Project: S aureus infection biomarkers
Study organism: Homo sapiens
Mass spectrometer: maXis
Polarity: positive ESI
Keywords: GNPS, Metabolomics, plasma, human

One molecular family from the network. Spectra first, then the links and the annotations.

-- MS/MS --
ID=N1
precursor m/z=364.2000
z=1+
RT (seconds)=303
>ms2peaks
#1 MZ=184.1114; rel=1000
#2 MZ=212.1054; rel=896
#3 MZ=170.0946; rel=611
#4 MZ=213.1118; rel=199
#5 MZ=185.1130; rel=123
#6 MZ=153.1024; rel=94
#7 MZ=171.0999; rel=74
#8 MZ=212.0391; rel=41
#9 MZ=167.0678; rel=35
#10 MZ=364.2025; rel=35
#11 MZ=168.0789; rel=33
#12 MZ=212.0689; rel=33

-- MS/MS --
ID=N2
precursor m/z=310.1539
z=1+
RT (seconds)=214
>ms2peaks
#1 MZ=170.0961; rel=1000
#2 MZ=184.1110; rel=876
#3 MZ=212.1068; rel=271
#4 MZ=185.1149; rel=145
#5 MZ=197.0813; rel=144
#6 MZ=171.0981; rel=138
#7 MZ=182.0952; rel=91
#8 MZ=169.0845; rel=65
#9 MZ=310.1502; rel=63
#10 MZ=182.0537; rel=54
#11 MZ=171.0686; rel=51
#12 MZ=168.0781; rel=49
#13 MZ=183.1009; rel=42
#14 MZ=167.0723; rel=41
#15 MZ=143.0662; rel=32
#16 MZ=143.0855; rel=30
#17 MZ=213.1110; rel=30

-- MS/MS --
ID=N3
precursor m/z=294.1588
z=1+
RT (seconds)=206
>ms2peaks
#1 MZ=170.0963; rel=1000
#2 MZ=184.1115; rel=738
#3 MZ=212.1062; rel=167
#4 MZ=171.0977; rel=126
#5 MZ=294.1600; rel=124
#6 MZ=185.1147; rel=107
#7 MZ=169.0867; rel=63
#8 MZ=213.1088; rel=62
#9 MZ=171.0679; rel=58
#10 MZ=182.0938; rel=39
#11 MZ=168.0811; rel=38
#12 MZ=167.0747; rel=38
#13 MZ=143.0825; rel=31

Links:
N2 vs N3: delta m/z 15.9951, +O
N1 vs N3: delta m/z 70.0411, +C4H6O

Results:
N3: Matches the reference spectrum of ondansetron. Formula C18H19N3O, ion [M+H]+, structure Cc1nccn1CC1CCc2c(c3ccccc3n2C)C1=O. No standard was run, so an isomer is possible. Class: Indoles and derivatives.
N2: Likely formula C18H19N3O2 ([M+H]+, ion C18H20N3O2+). Class: Indoles and derivatives.
N1: Main product ions: 212.1054 C14H14NO+, 184.1114 C13H14N+. Likely formula C22H25N3O2 ([M+H]+, ion C22H26N3O2+).
